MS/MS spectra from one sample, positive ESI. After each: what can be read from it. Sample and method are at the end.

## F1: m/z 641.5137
ms2 = {133.1018: 5, 145.1004: 7, 147.1166: 6, 149.1322: 6, 159.1180: 7, 169.1010: 6, 171.1156: 17, 173.1330: (9, "C13H17+"), 175.1503: 8, 181.0981: 6, 185.1329: (9, "C14H17+"), 189.1336: 5, 201.1691: 14, 213.1618: 11, 227.1431: 7, 227.1775: 10, 233.1615: 5, 237.1644: 7, 251.1793: (9, "C19H23+"), 269.2291: 20, 283.2388: 8, 293.2280: (55, "C22H29+"), 311.2356: 101, 313.2735: (210, "C19H37O3+"), 339.2857: 7, 385.2751: (30, "C25H37O3+"), 385.2986: 5, 623.5019: (42, "C41H67O4+ loss of H2O"), 623.5297: 7, 639.4642: 12, 639.4870: 6, 641.5121: (999, "C41H69O5+ precursor")}
Likely formula C41H68O5 ([M+H]+, ion C41H69O5+). Likely class: Glycerolipids. Confidence 0.97. Eluted at 445 s.

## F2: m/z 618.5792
ms2 = {203.1796: 13, 247.2430: 11, 252.2693: (43, "C17H34N+"), 262.2538: (102, "C18H32N+"), 264.2706: (409, "C18H34N+"), 269.2274: 14, 270.2325: 21, 280.2589: 12, 282.2811: (54, "C18H36NO+"), 287.2389: 18, 288.2392: 20, 313.2757: 36, 314.2753: 17, 570.5732: 15, 582.5596: (100, "C40H72NO+ loss of 2 H2O"), 600.5078: 10, 600.5690: 999, 618.5837: (122, "C40H76NO3+ precursor")}
ceramide; Cer 18:1;O2/22:2; C40H75NO3; [M+H]+. Eluted at 455 s.

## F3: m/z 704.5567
ms2 = {95.0868: 7, 184.0757: 17, 257.2489: (27, "C16H33O2+"), 285.2805: 10, 294.3156: (34, "C20H40N+"), 307.3011: (27, "C21H39O+"), 312.3283: 9, 313.2756: (627, "C19H37O3+"), 337.2783: 18, 341.3065: (63, "C21H41O3+"), 364.2600: 20, 391.0718: 13, 392.2927: (312, "C20H43NO4P+"), 436.2795: 22, 466.3338: 25, 563.5408: (125, "C37H71O3+"), 686.5514: 21, 702.3317: 8, 704.5568: (999, "C39H79NO7P+ precursor")}
Likely formula C39H78NO7P ([M+H]+, ion C39H79NO7P+). Likely class: Glycerophospholipids. Confidence 1.00. Eluted at 455 s.

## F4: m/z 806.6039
ms2 = {149.1377: 6, 171.1164: 5, 184.0752: (20, "C12H10NO+"), 292.3017: 7, 320.3341: 7, 386.3473: 6, 389.3080: 106, 390.2777: (106, "C20H41NO4P+"), 417.3367: (242, "C27H45O3+"), 418.3062: 31, 489.3488: (12, "C30H50O3P+"), 491.3505: (24, "C26H52O6P+"), 491.3855: 8, 507.3679: 38, 508.3571: (13, "C29H51NO4P+"), 509.3901: 19, 512.3101: 8, 533.3838: 6, 540.3358: 15, 540.3590: 11, 549.4868: 7, 576.4979: 6, 599.5040: 7, 601.5227: 9, 665.5822: 96, 748.6201: 8, 771.5959: 15, 771.6187: 31, 785.6437: 18, 788.5916: 9, 788.6237: 27, 788.6595: 6, 789.5927: 13, 789.6263: 10, 804.0406: 10, 806.6052: (999, "C47H85NO7P+ precursor")}
The ion is C47H85NO7P+. Likely class: Glycerophospholipids. Confidence 0.99. Eluted at 456 s.

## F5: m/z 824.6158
ms2 = {125.0019: 16, 184.0744: (414, "C5H15NO4P+"), 465.3221: 19, 467.3361: 19, 491.3371: 23, 525.3769: 16, 527.3737: 38, 544.3684: 19, 551.3940: 19, 567.3701: 18, 568.3736: 46, 575.5021: (47, "C37H67O4+"), 576.5149: 21, 599.5062: 31, 603.5335: 23, 683.5969: (999, "C45H79O4+"), 729.5648: 21, 771.6259: 12, 806.6255: 18, 807.6107: 32, 813.6721: 21, 821.9897: 17, 822.0521: 19}
The ion is C47H87NO8P+. Likely class: Glycerophospholipids. Confidence 1.00. Eluted at 465 s.

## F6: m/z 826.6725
ms2 = {184.0743: (166, "C9H12O4+•"), 185.0803: 13, 262.2552: 65, 264.2697: (96, "C18H34N+"), 467.3358: 15, 493.3518: 19, 521.3839: 15, 529.3889: 14, 535.4014: 13, 545.3801: 21, 546.3923: 40, 570.3926: 15, 577.5195: 39, 600.5083: 18, 601.5139: 14, 616.6044: (72, "C41H78NO2+"), 627.5390: 19, 628.6012: 327, 630.6190: (48, "C42H80NO2+"), 646.6128: (380, "C42H80NO3+"), 651.5269: 18, 656.4984: 16, 664.6273: 38, 683.5762: 15, 683.6057: 14, 684.5987: 26, 685.6076: 143, 686.5094: 15, 737.5295: 36, 738.5319: 202, 767.5386: 16, 783.6107: 19, 791.6351: 18, 808.6647: (999, "C48H90NO8+ loss of H2O"), 809.6173: 55, 824.0286: 14}
Likely formula C48H91NO9 ([M+H]+, ion C48H92NO9+). Confidence 0.94. Eluted at 465 s.

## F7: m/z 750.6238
ms2 = {95.0886: 17, 141.0923: 15, 215.1291: 6, 239.2382: 9, 263.2364: 18, 313.2758: 9, 361.2755: 12, 390.2741: 12, 451.3432: (80, "C27H47O5+"), 453.3578: (380, "C27H49O5+"), 463.3398: 8, 477.3572: (618, "C29H49O5+"), 479.3749: (76, "C29H51O5+"), 505.3892: (39, "C31H53O5+"), 549.4857: 24, 573.4854: 11, 573.6826: 6, 575.5030: (432, "C37H67O4+"), 577.5276: 7, 589.5181: 9, 609.5255: 7, 715.5872: 11, 733.5991: (56, "C45H81O7+ loss of NH3"), 748.2475: 10, 750.6243: (999, "C45H84NO7+ precursor")}
The ion is C45H84NO7+. Likely class: Glycerolipids. Confidence 0.95. Eluted at 475 s.

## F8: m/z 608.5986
ms2 = {236.2379: (49, "C16H30N+"), 238.2530: 20, 250.2530: (153, "C17H32N+"), 252.2686: 30, 264.2688: (401, "C18H34N+"), 268.2637: 22, 282.2792: (63, "C18H36NO+"), 337.2719: 13, 560.5750: 34, 560.6149: 10, 572.5780: (110, "C39H74NO+ loss of 2 H2O"), 590.5874: (999, "C39H76NO2+ loss of H2O"), 608.5983: (121, "C39H78NO3+ precursor")}
Cer 39:1;O2, C39H77NO3, [M+H]+; ceramide by its class-specific fragments. Eluted at 492 s.

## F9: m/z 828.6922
ms2 = {184.0728: 25, 252.2680: (29, "C17H34N+"), 264.2692: (194, "C18H34N+"), 282.2805: (19, "C18H36NO+"), 384.3840: 20, 495.3689: 22, 529.3885: 38, 531.4041: 39, 546.3839: 14, 547.3964: 15, 548.4058: 17, 601.5177: 21, 602.5202: 12, 618.6133: 89, 630.6172: (419, "C42H80NO2+"), 632.6334: (49, "C42H82NO2+"), 648.6278: (473, "C42H82NO3+"), 666.6381: 41, 810.6821: (999, "C48H92NO8+ loss of H2O"), 811.6432: 55, 828.6833: 546}
Tentative: HexCer 42:1;O3 (C48H93NO9, [M+H]+). Class: hexosylceramide. Eluted at 493 s.

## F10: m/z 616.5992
ms2 = {250.2544: (67, "C17H32N+"), 252.2703: 13, 262.2540: (499, "C18H32N+"), 264.2694: (102, "C18H34N+"), 268.2629: 5, 276.2706: 6, 280.2634: (72, "C18H34NO+"), 282.2811: 11, 354.3775: 17, 586.5916: (26, "C40H76NO+ loss of CH2O"), 598.5919: (96, "C41H76NO+ loss of H2O"), 614.6574: 15, 616.6031: (999, "C41H78NO2+ precursor")}
Likely formula C41H79NO3 ([M+H-H2O]+, ion C41H78NO2+). Likely class: Fatty Acyls. Confidence 0.98. Eluted at 495 s.

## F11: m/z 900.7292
ms2 = {293.2109: (48, "C18H29O3+"), 549.4828: 6, 551.5020: (16, "C35H67O4+"), 569.4548: 5, 571.4696: 24, 573.4871: (123, "C37H65O4+"), 575.5046: (18, "C37H67O4+"), 577.5184: 5, 585.4510: (12, "C37H61O5+"), 587.4681: (13, "C37H63O5+"), 595.4728: 6, 597.4884: 5, 601.4462: 5, 601.5180: (36, "C39H69O4+"), 603.4614: (184, "C37H63O6+"), 603.5286: 18, 611.4644: 13, 613.4804: 7, 627.4592: 45, 629.4769: (224, "C39H65O6+"), 644.4866: 9, 744.5986: 6, 765.6024: 8, 812.6095: 12, 847.6799: (13, "C55H91O6+ loss of 2 H2O + NH3"), 849.6910: 39, 865.6893: (65, "C55H93O7+ loss of H2O + NH3"), 882.7161: (95, "C55H96NO7+ loss of H2O"), 883.6995: (96, "C55H95O8+ loss of NH3"), 900.7255: (999, "C55H98NO8+ precursor")}
The ion is C55H98NO8+. Likely class: Glycerolipids. Confidence 0.90. Eluted at 499 s.

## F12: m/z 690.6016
ms2 = {95.0891: 17, 121.1025: 22, 123.1162: 22, 131.0852: 23, 135.1149: 45, 145.1032: 17, 163.1497: 24, 173.1339: 30, 175.1471: 24, 177.1662: 16, 201.1636: 23, 203.1798: (42, "C15H23+"), 215.1745: 19, 217.1994: 33, 241.1942: 15, 247.2452: 20, 265.2478: 16, 267.2693: 25, 285.2794: 31, 287.2388: 31, 297.2596: (72, "C22H33+"), 315.2702: (197, "C22H35O+"), 339.2921: (260, "C24H37N+•"), 339.3192: 27, 341.3065: (999, "C21H41O3+"), 369.3355: 28, 371.2903: 16, 389.3043: (378, "C25H41O3+"), 605.5479: 234, 627.5346: 29, 655.5643: (917, "C43H75O4+ loss of H2O + NH3"), 672.5522: 34, 672.6399: 23, 673.5090: 32, 673.5751: (910, "C43H77O5+ loss of NH3"), 690.6008: (973, "C43H80NO5+ precursor")}
The ion is C43H80NO5+. Likely class: Glycerolipids. Confidence 1.00. Eluted at 505 s.

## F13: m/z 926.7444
ms2 = {261.2224: 5, 263.2370: 6, 277.2168: 7, 293.2122: (62, "C18H29O3+"), 332.2212: 5, 337.2746: 7, 577.5180: (33, "C37H69O4+"), 595.4740: (19, "C39H63O4+"), 597.4877: (62, "C39H65O4+"), 599.5039: (162, "C39H67O4+"), 601.5154: 6, 611.4668: (45, "C39H63O5+"), 613.4819: (45, "C39H65O5+"), 627.4639: (21, "C39H63O6+"), 629.4778: (413, "C39H65O6+"), 631.4940: 9, 644.4869: 8, 670.4999: 11, 770.6293: 7, 791.6173: 25, 808.6420: 15, 838.6251: 15, 873.6970: (34, "C57H93O6+ loss of 2 H2O + NH3"), 875.7125: 81, 880.7363: 7, 890.7225: 10, 891.7079: (109, "C57H95O7+ loss of H2O + NH3"), 908.7336: (161, "C57H98NO7+ loss of H2O"), 909.7188: (78, "C57H97O8+ loss of NH3"), 923.8016: 16, 926.7409: (999, "C57H100NO8+ precursor")}
The ion is C57H100NO8+. Likely class: Glycerolipids. Confidence 0.95. Eluted at 506 s.

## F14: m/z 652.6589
ms2 = {262.2545: 35, 264.2680: (49, "C18H34N+"), 266.2839: (61, "C18H36N+"), 284.2959: (113, "C18H38NO+"), 302.3062: 27, 353.3030: 11, 368.3876: (93, "C24H50NO+"), 616.6376: (56, "C42H82NO+ loss of 2 H2O"), 617.5491: 13, 632.6268: 13, 634.5920: 13, 634.6487: (999, "C42H84NO2+ loss of H2O"), 652.6588: (919, "C42H86NO3+ precursor")}
Likely formula C42H85NO3 ([M+H]+, ion C42H86NO3+). Likely class: Sphingolipids. Confidence 0.96. Eluted at 509 s.

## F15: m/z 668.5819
ms2 = {69.0739: 10, 95.0881: 11, 135.1175: 12, 265.2544: (37, "C18H33O+"), 337.2784: 18, 338.2762: 25, 339.2874: 25, 355.2859: 13, 369.3016: (509, "C22H41O4+"), 370.3428: 32, 371.3441: 24, 381.3009: (167, "C23H41O4+"), 383.3148: (29, "C23H43O4+"), 395.3159: (57, "C24H43O4+"), 397.3318: (61, "C24H45O4+"), 409.3327: (568, "C25H45O4+"), 411.3467: (27, "C25H47O4+"), 423.3481: (61, "C26H47O4+"), 425.3662: 21, 437.3659: 26, 451.3808: (52, "C28H51O4+"), 465.3920: 16, 467.4092: 14, 479.4126: (69, "C30H55O4+"), 481.4258: (26, "C30H57O4+"), 493.4279: (41, "C31H57O4+"), 507.4432: 18, 521.4565: (28, "C33H61O4+"), 535.4717: (51, "C34H63O4+"), 549.4904: 19, 563.5052: (537, "C36H67O4+"), 591.5312: 64, 633.5744: 149, 650.6436: 50, 651.5580: (24, "C40H75O6+ loss of NH3"), 668.5829: (999, "C40H78NO6+ precursor")}
Level 3: TG 37:1 | C40H74O6 | [M+NH4]+. Eluted at 512 s.

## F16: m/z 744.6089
ms2 = {121.1015: (9, "C9H13+"), 147.1179: (11, "C11H15+"), 154.1206: 11, 175.1458: 10, 184.0743: 8, 262.2527: (8, "C18H32N+"), 263.2388: (24, "C18H31O+"), 264.2709: 11, 308.2940: (14, "C20H38NO+"), 339.2887: (16, "C21H39O3+"), 355.0674: 10, 397.3301: (19, "C24H45O4+"), 423.3376: 16, 433.3279: 9, 435.3475: (115, "C27H47O4+"), 447.3430: 19, 457.3360: 29, 463.3472: 8, 464.3487: (21, "C28H48O5+•"), 464.4044: 8, 482.3824: 17, 489.3596: (16, "C30H49O5+"), 490.3613: 31, 508.4082: 9, 517.4185: 10, 573.4881: (9, "C37H65O4+"), 599.5023: (95, "C39H67O4+"), 603.5316: 142, 627.5234: 12, 639.5411: (19, "C45H69NO+•"), 715.5852: (12, "C45H79O6+ loss of CH3N"), 726.5731: 29, 726.6126: 8, 727.5590: 8, 727.5831: 19, 744.6010: 999}
Level 3: TG 43:5 | C46H78O6 | [M+NH4]+. Eluted at 519 s.

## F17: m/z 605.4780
ms2 = {71.0898: 5, 275.2018: (13, "C18H27O2+"), 292.2897: 6, 293.2122: (247, "C18H29O3+"), 311.2250: 8, 587.4699: (11, "C37H63O5+ loss of H2O"), 605.4773: (999, "C37H65O6+ precursor")}
Best ion formula, uncertain: C37H65O6+. Confidence 0.75. Eluted at 523 s.

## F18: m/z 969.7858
ms2 = {59.0649: 36, 527.3732: 41, 541.3832: 11, 603.5336: 17, 625.5208: 19, 767.6118: 11, 785.6311: 11, 797.6277: (190, "C50H85O7+"), 808.6235: 19, 809.6281: (999, "C51H85O7+"), 823.6403: 361, 839.6341: 14, 843.6327: 44, 851.6712: 12, 853.6557: 12, 857.6450: 190, 881.6457: 21, 909.7308: (51, "C56H97N2O7+ loss of C3H8O"), 951.7420: 16, 951.7772: 18, 966.6586: 10, 966.7019: 13}
The ion is C59H105N2O8+. Another ion of the same compound would help confirm this. Confidence 0.97. Eluted at 527 s.

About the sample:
Organism listed for the study: Homo sapiens/Rattus norvegicus
Study design: Plasma from obese breast cancer survivors in a clinical weight loss study (low carbohydrate or low fat diet) was profiled by LC-MS, alongside rat plasma and mammary fat pad tissue from a parallel weight loss model.
Method: QTOF positive mode
Title: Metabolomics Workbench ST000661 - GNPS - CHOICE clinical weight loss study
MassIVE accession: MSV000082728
